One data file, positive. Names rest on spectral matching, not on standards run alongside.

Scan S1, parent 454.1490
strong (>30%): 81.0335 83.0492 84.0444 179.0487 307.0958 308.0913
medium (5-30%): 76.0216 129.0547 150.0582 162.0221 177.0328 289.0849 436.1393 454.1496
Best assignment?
Likely formula C16H27N3O10S ([M+H]+, ion C16H28N3O10S+). Estimated probability 0.91.

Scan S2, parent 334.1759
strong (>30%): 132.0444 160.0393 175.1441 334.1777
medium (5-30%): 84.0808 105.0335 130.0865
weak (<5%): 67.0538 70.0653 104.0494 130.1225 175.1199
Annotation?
Likely formula C17H23N3O4 ([M+H]+, ion C17H24N3O4+). Estimated probability 0.81.

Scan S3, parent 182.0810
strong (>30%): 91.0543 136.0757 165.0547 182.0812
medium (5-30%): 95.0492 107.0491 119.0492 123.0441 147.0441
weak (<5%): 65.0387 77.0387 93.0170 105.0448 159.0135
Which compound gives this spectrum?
Neutral formula C9H11NO3 ([M+H]+); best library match Tyrosine, SMILES NC(Cc1ccc(O)cc1)C(=O)O. No standard was run, so an isomer is possible. Compound class: Organic acids and derivatives / Carboxylic acids and derivatives.

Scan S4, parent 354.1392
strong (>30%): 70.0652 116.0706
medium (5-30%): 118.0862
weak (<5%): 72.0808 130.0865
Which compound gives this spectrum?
Level 4: C13H24NO10+.

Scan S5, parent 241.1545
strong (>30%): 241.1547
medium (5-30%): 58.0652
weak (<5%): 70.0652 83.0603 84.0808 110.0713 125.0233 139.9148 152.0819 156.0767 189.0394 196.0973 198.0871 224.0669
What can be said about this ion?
Ion formula C12H21N2O3+; adduct and structure open. Estimated probability 1.00.
Chance of each structure: 0.30 N,N-dimethyl-prolyl-proline, C[N+]1(C)CCCC1C(=O)N1CCCC1C(=O)O as [M]+; 0.03 CN(C)CCC=CC(=O)N1CCCC1C(=O)O as [M+H]+ (in silico); 0.67 something else

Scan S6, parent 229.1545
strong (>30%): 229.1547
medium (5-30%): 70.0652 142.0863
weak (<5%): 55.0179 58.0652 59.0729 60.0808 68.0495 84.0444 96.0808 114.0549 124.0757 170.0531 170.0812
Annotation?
Ion formula C11H21N2O3+; adduct and structure open. Class: Carboxylic acids and derivatives. Estimated probability 0.99.
Chance of each structure for C11H20N2O3 [M]+: 0.30 Tmap, CC(C(=O)N1CCCC1C(=O)[O-])[N+](C)(C)C; 0.70 something else

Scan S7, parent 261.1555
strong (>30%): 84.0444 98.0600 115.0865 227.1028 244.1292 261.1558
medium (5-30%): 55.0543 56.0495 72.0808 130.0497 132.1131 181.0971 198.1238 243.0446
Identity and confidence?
Likely formula C10H20N4O4 ([M+H]+, ion C10H21N4O4+). Class: Carboxylic acids and derivatives. Estimated probability 1.00.
Chance of each structure for C10H20N4O4 [M+H]+: 0.23 NC(=O)NCCCCNC(=O)CCC(N)C(=O)O (in silico); 0.77 something else

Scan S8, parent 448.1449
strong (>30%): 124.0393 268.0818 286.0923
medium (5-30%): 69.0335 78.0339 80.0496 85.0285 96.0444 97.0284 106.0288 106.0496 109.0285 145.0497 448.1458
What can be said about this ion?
Ion formula C18H26NO12+; adduct and structure open. Estimated probability 1.00.

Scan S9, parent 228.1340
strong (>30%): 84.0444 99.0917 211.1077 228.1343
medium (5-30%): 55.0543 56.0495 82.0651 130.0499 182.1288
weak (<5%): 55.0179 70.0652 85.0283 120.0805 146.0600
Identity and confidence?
Likely formula C10H17N3O3 ([M+H]+, ion C10H18N3O3+). Class: Carboxylic acids and derivatives. Estimated probability 0.98.
Chance of each structure for C10H17N3O3 [M+H]+: 0.19 N#CCCCCNC(=O)CCC(N)C(=O)O (in silico); 0.81 something else

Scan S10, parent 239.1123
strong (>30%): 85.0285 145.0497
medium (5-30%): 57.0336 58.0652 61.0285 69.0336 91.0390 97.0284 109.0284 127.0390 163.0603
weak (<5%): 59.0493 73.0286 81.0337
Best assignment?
Ion formula C9H19O7+; adduct and structure open. Class: Organooxygen compounds. Estimated probability 1.00.
